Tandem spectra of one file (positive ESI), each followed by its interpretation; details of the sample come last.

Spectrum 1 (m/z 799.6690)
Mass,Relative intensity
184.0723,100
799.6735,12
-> Level 3: SM 41:2;O2 | C46H91N2O6P | [M+H]+. Eluted at 303 s.
Fragment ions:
- 184.0723 C5H15NO4P+
- 799.6735 precursor

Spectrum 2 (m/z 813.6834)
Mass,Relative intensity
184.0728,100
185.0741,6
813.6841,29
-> sphingomyelin; SM 42:2;O2; C47H93N2O6P; [M+H]+. Only the total of carbons and double bonds is known. Eluted at 304 s.
Fragment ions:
- 184.0728 C5H15NO4P+
- 813.6841 precursor

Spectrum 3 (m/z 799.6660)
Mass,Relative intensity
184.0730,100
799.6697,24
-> sphingomyelin; SM 41:2;O2; C46H91N2O6P; [M+H]+. Only the total of carbons and double bonds is known. Eluted at 305 s.

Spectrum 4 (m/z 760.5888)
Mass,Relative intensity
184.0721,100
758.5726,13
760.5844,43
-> Fragments are those of a phosphatidylcholine. Mass fits PC 34:1, C42H82NO8P, as [M+H]+. Eluted at 305 s.
Fragment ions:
- 184.0721 C5H15NO4P+
- 760.5844 precursor

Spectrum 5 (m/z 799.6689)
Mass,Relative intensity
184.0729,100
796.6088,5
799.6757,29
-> sphingomyelin; SM 41:2;O2; C46H91N2O6P; [M+H]+. Sum composition; the individual chains are not resolved. Eluted at 306 s.

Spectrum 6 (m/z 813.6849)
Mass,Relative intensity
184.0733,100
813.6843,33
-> [M+H]+ of SM 42:2;O2, C47H93N2O6P (rule-based lipid annotation). Eluted at 307 s.

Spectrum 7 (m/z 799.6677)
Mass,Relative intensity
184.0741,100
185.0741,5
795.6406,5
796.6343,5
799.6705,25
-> sphingomyelin; SM 41:2;O2; C46H91N2O6P; [M+H]+. Only the total of carbons and double bonds is known. Eluted at 307 s.

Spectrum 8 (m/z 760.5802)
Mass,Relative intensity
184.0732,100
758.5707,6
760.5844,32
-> PC 34:1, C42H82NO8P, [M+H]+; phosphatidylcholine by its class-specific fragments. Eluted at 308 s.

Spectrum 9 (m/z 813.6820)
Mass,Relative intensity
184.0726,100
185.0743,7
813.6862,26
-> Lipid: SM 42:2;O2 (C47H93N2O6P, [M+H]+). Sum composition; the individual chains are not resolved. Eluted at 310 s.
Fragment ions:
- 184.0726 C5H15NO4P+

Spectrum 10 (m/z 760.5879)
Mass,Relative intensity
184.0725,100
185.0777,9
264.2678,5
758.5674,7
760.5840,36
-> Level 3: PC 34:1 | C42H82NO8P | [M+H]+. Only the total of carbons and double bonds is known. Eluted at 310 s.
Fragment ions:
- 184.0725 C5H15NO4P+
- 264.2678 C18H34N+
- 760.5840 precursor

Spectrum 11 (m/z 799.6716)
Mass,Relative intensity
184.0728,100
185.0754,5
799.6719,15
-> SM 41:2;O2, C46H91N2O6P, [M+H]+; sphingomyelin by its class-specific fragments. Only the total of carbons and double bonds is known. Eluted at 311 s.
Fragment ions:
- 184.0728 C5H15NO4P+
- 799.6719 precursor

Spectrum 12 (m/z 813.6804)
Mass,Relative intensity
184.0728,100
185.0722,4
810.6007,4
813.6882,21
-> Level 3: SM 42:2;O2 | C47H93N2O6P | [M+H]+. Sum composition; the individual chains are not resolved. Eluted at 311 s.
Fragment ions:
- 184.0728 C5H15NO4P+
- 813.6882 precursor

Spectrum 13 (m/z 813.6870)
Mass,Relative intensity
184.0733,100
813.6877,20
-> sphingomyelin; SM 42:2;O2; C47H93N2O6P; [M+H]+. Sum composition; the individual chains are not resolved. Eluted at 313 s.

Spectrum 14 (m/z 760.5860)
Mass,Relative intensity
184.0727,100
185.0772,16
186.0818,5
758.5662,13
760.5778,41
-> [M+H]+ of PC 34:1, C42H82NO8P (rule-based lipid annotation). Eluted at 315 s.
Fragment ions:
- 184.0727 C5H15NO4P+
- 760.5778 precursor

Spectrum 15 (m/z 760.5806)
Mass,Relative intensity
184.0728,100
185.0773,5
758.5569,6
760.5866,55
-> Lipid: PC 34:1 (C42H82NO8P, [M+H]+). Eluted at 316 s.
Fragment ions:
- 184.0728 C5H15NO4P+
- 760.5866 precursor

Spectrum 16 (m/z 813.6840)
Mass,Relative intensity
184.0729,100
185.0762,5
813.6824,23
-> Fragments are those of a sphingomyelin. Mass fits SM 42:2;O2, C47H93N2O6P, as [M+H]+. Only the total of carbons and double bonds is known. Eluted at 317 s.
Fragment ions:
- 184.0729 C5H15NO4P+
- 813.6824 precursor

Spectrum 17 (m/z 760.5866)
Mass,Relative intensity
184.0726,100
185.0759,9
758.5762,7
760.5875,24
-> Fragments are those of a phosphatidylcholine. Mass fits PC 34:1, C42H82NO8P, as [M+H]+. Sum composition; the individual chains are not resolved. Eluted at 318 s.
Fragment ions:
- 184.0726 C5H15NO4P+
- 760.5875 precursor

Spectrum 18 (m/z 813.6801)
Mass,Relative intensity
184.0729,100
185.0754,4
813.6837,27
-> sphingomyelin; SM 42:2;O2; C47H93N2O6P; [M+H]+. Eluted at 319 s.

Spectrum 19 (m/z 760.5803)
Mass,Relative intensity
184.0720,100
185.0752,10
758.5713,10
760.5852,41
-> Fragments are those of a phosphatidylcholine. Mass fits PC 34:1, C42H82NO8P, as [M+H]+. Only the total of carbons and double bonds is known. Eluted at 321 s.
Fragment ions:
- 184.0720 C5H15NO4P+
- 760.5852 precursor

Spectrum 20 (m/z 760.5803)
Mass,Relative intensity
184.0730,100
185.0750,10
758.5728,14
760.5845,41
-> Level 3: PC 34:1 | C42H82NO8P | [M+H]+. Only the total of carbons and double bonds is known. Eluted at 323 s.

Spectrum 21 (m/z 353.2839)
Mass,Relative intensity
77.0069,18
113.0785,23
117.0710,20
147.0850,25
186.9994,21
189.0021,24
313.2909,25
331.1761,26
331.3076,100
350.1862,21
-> Unknown. Eluted at 325 s.

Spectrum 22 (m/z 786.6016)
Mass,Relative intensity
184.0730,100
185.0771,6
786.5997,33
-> Ion formula C44H85NO8P+; adduct and structure open. Likely class: Glycerophospholipids. Eluted at 329 s.

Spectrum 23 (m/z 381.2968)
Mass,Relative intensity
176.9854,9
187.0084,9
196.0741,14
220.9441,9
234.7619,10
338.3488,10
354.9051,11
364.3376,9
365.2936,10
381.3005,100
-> Unknown. Eluted at 331 s.

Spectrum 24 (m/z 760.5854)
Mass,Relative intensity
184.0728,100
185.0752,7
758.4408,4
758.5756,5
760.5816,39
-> phosphatidylcholine; PC 34:1; C42H82NO8P; [M+H]+. Eluted at 337 s.
Fragment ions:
- 184.0728 C5H15NO4P+
- 760.5816 precursor

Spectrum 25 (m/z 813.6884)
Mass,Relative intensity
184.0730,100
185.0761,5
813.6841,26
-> SM 42:2;O2, C47H93N2O6P, [M+H]+; sphingomyelin by its class-specific fragments. Only the total of carbons and double bonds is known. Eluted at 338 s.

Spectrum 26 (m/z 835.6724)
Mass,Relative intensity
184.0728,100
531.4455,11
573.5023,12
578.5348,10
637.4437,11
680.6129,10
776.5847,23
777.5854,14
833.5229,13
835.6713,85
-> Ion formula C47H93N2NaO6P+; adduct and structure open. Likely class: Sphingolipids. This ion alone may not settle the call. Eluted at 341 s.
Fragment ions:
- 776.5847 C44H84NNaO6P+
- 777.5854 C43H83N2NaO6P+
- 835.6713 precursor

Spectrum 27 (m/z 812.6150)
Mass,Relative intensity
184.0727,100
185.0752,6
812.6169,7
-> Fragments are those of a phosphatidylcholine. Mass fits PC 38:3, C46H86NO8P, as [M+H]+. Eluted at 341 s.
Fragment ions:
- 184.0727 C5H15NO4P+
- 812.6169 precursor

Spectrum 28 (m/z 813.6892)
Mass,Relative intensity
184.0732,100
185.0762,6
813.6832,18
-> [M+H]+ of SM 42:2;O2, C47H93N2O6P. Eluted at 342 s.

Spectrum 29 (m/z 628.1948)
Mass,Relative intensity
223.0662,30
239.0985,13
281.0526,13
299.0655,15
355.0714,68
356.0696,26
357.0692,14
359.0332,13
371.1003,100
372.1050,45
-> No confident match or formula. Eluted at 343 s.

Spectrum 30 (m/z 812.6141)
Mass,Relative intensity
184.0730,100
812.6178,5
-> PC 38:3, C46H86NO8P, [M+H]+; phosphatidylcholine by its class-specific fragments. Eluted at 343 s.

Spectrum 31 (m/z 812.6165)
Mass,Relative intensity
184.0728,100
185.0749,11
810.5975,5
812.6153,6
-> PC 38:3, C46H86NO8P, [M+H]+; phosphatidylcholine by its class-specific fragments. Eluted at 347 s.
Fragment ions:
- 184.0728 C5H15NO4P+
- 812.6153 precursor

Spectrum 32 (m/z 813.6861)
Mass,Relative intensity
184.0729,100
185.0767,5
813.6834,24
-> Lipid: SM 42:2;O2 (C47H93N2O6P, [M+H]+). Only the total of carbons and double bonds is known. Eluted at 348 s.

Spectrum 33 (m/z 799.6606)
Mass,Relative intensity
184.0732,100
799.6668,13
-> [M+H]+ of SM 41:2;O2, C46H91N2O6P. Eluted at 348 s.

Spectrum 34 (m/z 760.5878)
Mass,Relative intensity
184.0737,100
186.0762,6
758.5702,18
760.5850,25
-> Lipid: PC 34:1 (C42H82NO8P, [M+H]+). Only the total of carbons and double bonds is known. Eluted at 348 s.

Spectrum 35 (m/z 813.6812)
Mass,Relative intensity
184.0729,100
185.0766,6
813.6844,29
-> [M+H]+ of SM 42:2;O2, C47H93N2O6P (rule-based lipid annotation). Eluted at 349 s.

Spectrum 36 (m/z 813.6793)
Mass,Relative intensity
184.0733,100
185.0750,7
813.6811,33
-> Lipid: SM 42:2;O2 (C47H93N2O6P, [M+H]+). Sum composition; the individual chains are not resolved. Eluted at 350 s.

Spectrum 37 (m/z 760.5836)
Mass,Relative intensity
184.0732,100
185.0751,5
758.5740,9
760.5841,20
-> Lipid: PC 34:1 (C42H82NO8P, [M+H]+). Only the total of carbons and double bonds is known. Eluted at 352 s.

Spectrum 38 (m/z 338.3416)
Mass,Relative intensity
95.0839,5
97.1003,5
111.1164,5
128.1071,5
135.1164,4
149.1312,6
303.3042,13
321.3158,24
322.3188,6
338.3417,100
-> [M+H]+ of FA 22:1 amide, C22H43NO. Eluted at 354 s.
Fragment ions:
- 95.0839 C7H11+
- 97.1003 C7H13+
- 111.1164 C8H15+
- 128.1071 C7H14NO+
- 135.1164 C10H15+
- 149.1312 C11H17+
- 303.3042 C22H39+
- 321.3158 C22H41O+
- 338.3417 precursor

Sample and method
Species: Homo sapiens
MS platform: maXis
Study: DrugMetabolism
MassIVE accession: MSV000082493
